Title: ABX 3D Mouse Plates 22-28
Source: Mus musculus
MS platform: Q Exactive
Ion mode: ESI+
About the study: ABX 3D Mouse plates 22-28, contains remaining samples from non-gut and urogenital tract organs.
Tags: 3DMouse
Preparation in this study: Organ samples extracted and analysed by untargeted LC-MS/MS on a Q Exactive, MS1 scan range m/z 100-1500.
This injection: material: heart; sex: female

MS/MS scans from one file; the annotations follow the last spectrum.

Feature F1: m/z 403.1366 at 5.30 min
over 33% at m/z 79.0546 [C6H7+]	105.0337 [C7H5O+]	230.1391	281.1001 [C12H18NaO6+]	403.1360 [C19H24NaO8+ (precursor)].
8 to 33% at m/z 97.0651 [C6H9O+]	174.0759	286.2037	321.1342 [C17H21O6+ (C2H3NaO2 lost)].
up to 8% at m/z 80.0758	93.0629	95.0498 [C6H7O+]	139.0759 [C8H11O2+]	156.1726	201.0920 [C13H13O2+]	245.7360	276.2272	390.7083.
Feature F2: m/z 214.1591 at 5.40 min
over 33% at m/z 117.0700 [C9H9+ (C6H11N lost)]	131.0859 [C10H11+ (C5H9N lost)]	132.0934 [C10H12+•]	214.1593 [C15H20N+ (precursor)].
8 to 33% at m/z 84.9600	131.9299	141.0007	144.0811 [C10H10N+ (C5H10 lost)]	149.9409	158.0967 [C11H12N+ (C4H8 lost)]	158.9280	176.9390	183.9117	208.8838.
up to 8% at m/z 88.0758	105.0701 [C8H9+]	113.9640	145.1011 [C11H13+ (C4H7N lost)].
Feature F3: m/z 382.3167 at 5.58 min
over 33% at m/z 59.0497 [C3H7O+].
8 to 33% at m/z 115.1119 [C7H15O+]	117.0911 [C6H13O2+]	173.1536 [C10H21O2+].
up to 8% at m/z 57.0705 [C4H9+].
Feature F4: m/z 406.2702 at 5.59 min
over 33% at m/z 262.1915 [C15H24N3O+].
8 to 33% at m/z 235.1807 [C14H23N2O+]	263.1981	280.2013 [C15H26N3O2+]	322.2137 [C17H28N3O3+ (C5H8O lost)]	346.2501 [C20H32N3O2+ (C2H4O2 lost)]	364.2594 [C20H34N3O3+ (C2H2O lost)]	406.2690 [C22H36N3O4+ (precursor)].
up to 8% at m/z 153.1025 [C8H13N2O+]	218.1539 [C14H20NO+]	245.1658 [C15H21N2O+]	319.2391 [C19H31N2O2+ (C3H5NO2 lost)].
Feature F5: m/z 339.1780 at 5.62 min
over 33% at m/z 227.0530 [C8H12NaO6+]	339.1784 [C16H28NaO6+ (precursor)].
8 to 33% at m/z 169.0108 [C5H6NaO5+].
up to 8% at m/z 64.8962	149.0211 [C6H6NaO3+]	209.0425	281.1355 [C13H22NaO5+ (C3H6O lost)]	292.8379	315.8868	324.4009	328.0090.
Feature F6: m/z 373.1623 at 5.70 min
over 33% at m/z 129.0701 [C10H9+]	373.1620 [C19H26NaO6+ (precursor)].
8 to 33% at m/z 67.0549 [C5H7+]	117.0704 [C9H9+]	143.0860 [C11H11+]	171.1177 [C13H15+]	313.1408 [C17H22NaO4+ (C2H4O2 lost)].
up to 8% at m/z 91.0547 [C7H7+]	168.9138	190.1686	190.9309	263.7844.
Feature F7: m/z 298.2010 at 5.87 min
over 33% at m/z 137.0959 [C9H13O+]	155.1067 [C9H15O2+]	182.1175 [C10H16NO2+]	256.1907 [C14H26NO3+ (C2H2O lost)].
8 to 33% at m/z 84.0447 [C4H6NO+]	95.0856 [C7H11+]	109.1011 [C8H13+]	136.1124 [C9H14N+]	164.1072 [C10H14NO+]	200.1286 [C10H18NO3+ (C6H10O lost)]	211.1698 [C13H23O2+ (C3H5NO2 lost)]	233.9001.
up to 8% at m/z 50.0317	57.0703 [C4H9+]	93.0699 [C7H9+]	121.1016 [C9H13+]	251.8852.
Feature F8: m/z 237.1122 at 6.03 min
over 33% at m/z 209.1176 [C12H17O3+ (CO lost)].
8 to 33% at m/z 57.0704 [C4H9+]	111.0443 [C6H7O2+]	153.0548 [C8H9O3+ (C5H8O lost)]	181.0496 [C9H9O4+ (C4H8 lost)]	183.9122	191.1069 [C12H15O2+ (CH2O2 lost)]	213.9230.
up to 8% at m/z 81.0700 [C6H9+]	83.0491 [C5H7O+]	107.0854 [C8H11+]	121.1024	125.0601 [C7H9O2+]	163.1124	181.1224 [C11H17O2+ (C2O2 lost)]	201.9228	213.9411	237.1110 [C13H17O4+ (precursor)].

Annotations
F1 (403.1366): Ion C19H24NaO8+, likely [M+Na]+ of C19H24O8; structure open.
Ranked candidates for C19H24O8 [M+Na]+: CC(=O)OCC(CCOC(=O)c1ccccc1)(COC(C)=O)COC(C)=O (in silico), p=0.13; COC(C=CC(OC(C)=O)C(COC(C)=O)OC(=O)c1ccccc1)OC, p=0.03; none of these, p=0.84
F2 (214.1591): Composition C15H20N+; not identified further.
F3 (382.3167): Ion C19H44NO6+, likely [M+NH4]+ of C19H40O6; structure open. Class: Organooxygen compounds.
Ranked candidates for C19H40O6 [M+NH4]+: 5,8,11,14-tetramethyl-4,7,10,13,16-pentaoxaicosan-2-ol, CCCCOCC(C)OCC(C)OCC(C)OCC(C)OCC(C)O, p=0.21; CCCCOC(C)COC(C)COC(C)COC(C)COC(C)CO, p=0.10; CC(C)COC(C)COC(C)COC(C)COC(C)COC(C)CO, p=0.06; none of these, p=0.63
F4 (406.2702): Composition C22H36N3O4+; not identified further.
F5 (339.1780): Ion C16H28NaO6+, likely [M+Na]+ of C16H28O6; structure open.
F6 (373.1623): Ion C19H26NaO6+, likely [M+Na]+ of C19H26O6; structure open.
F7 (298.2010): Best ion formula, uncertain: C16H28NO4+.
F8 (237.1122): Composition C13H17O4+; not identified further.
Ranked candidates for C13H16O4 [M+H]+: CC1(C)CC(=O)C2=C(C1)OC1OC(=O)CC21C, p=0.07; CC1(C)CC(=O)C2=C(C1)OC1(CCC(=O)O1)C2, p=0.06; none of these, p=0.87
